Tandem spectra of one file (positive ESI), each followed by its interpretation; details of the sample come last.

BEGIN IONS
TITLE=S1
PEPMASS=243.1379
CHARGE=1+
81.0704 6 C6H9+
155.0852 5 C12H11+ (loss of C4H8O2)
159.0803 8 C11H11O+ (loss of C5H8O)
163.0754 17 C10H11O2+ (loss of C6H8)
173.0963 13 C12H13O+ (loss of C4H6O)
183.1169 11 C14H15+ (loss of C2H4O2)
186.1040 9 C13H14O+•
187.1115 7 C13H15O+ (loss of C3H4O)
197.1324 15 C15H17+ (loss of CH2O2)
199.1117 53 C14H15O+ (loss of C2H4O)
201.1270 10 C14H17O+ (loss of C2H2O)
215.1432 41 C15H19O+ (loss of CO)
225.1275 19 C16H17O+ (loss of H2O)
243.1379 100 C16H19O2+ (precursor)
END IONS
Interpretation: Composition C16H19O2+; not identified further. RT 256 s.

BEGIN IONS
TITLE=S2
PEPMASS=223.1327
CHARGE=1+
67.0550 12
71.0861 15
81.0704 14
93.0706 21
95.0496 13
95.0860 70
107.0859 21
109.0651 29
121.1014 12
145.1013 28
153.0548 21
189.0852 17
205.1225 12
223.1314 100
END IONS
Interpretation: Unknown. RT 263 s.

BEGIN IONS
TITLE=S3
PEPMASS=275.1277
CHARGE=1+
69.0706 3 C5H9+
81.0705 2 C6H9+
95.0860 3 C7H11+
105.0702 4 C8H9+
121.1012 2 C9H13+
133.0649 13 C9H9O+
149.0598 2 C9H9O2+
151.0754 11 C9H11O2+
159.1171 2 C12H15+
161.0597 4 C10H9O2+
162.0676 7 C10H10O2+•
179.0702 9 C10H11O3+ (loss of C6H8O)
257.1169 4 C16H17O3+ (loss of H2O)
275.1277 100 C16H19O4+ (precursor)
END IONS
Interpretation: Composition C16H19O4+; not identified further. RT 264 s.

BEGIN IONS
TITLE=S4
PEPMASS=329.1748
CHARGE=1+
81.0705 7 C6H9+
95.0859 9 C7H11+
107.0857 5 C8H11+
147.1169 7 C11H15+
161.0597 6
161.1323 8 C12H17+
189.0913 6 C12H13O2+
203.1067 8
227.1068 16 C15H15O2+
237.1638 49 C18H21+ (loss of C2H4O4)
255.2108 12
283.1692 100 C19H23O2+ (loss of CH2O2)
284.1731 10
329.1760 13 C20H25O4+ (precursor)
END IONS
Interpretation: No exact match. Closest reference: Gibberellin A12, C=C1CC23CC1CCC2C1(C)CCCC(C)(C(=O)O)C1C3C(=O)O ([M+H]+ 333.2060), shifted by -4.0313 (-H4). (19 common, 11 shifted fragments) Formula C20H24O4, [M+H]+. The link is tentative. RT 264 s.

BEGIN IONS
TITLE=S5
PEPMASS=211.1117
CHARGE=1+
81.0340 3 C5H5O+
81.0706 2 C6H9+
83.0860 2
91.0548 2 C7H7+
151.1121 4
155.0854 6 C12H11+ (loss of C3H4O)
167.0854 5 C13H11+ (loss of C2H4O)
169.1016 5 C13H13+ (loss of C2H2O)
181.0647 3 C13H9O+ (loss of C2H6)
183.1170 11 C14H15+ (loss of CO)
193.1016 18 C15H13+ (loss of H2O)
193.1210 3
196.0883 11 C14H12O+•
211.1118 100 C15H15O+ (precursor)
END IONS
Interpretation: Composition C15H15O+; not identified further. RT 264 s.

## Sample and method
Species: Rattus norvegicus
Instrument: Q Exactive
Study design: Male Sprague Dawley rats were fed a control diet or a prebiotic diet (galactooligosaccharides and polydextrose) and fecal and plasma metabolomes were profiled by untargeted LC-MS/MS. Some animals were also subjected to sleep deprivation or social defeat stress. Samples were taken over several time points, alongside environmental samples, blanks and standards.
Extract: methanol-water methanol-water (1:1)
Time: time point 2
Latitude and longitude as deposited: 42.06 N, 87.67 W
Material: feces
Strain: Sprague Dawley
Treatment: control diet
Method: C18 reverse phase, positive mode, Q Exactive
Study: ONR Primary - Stool and Plasma
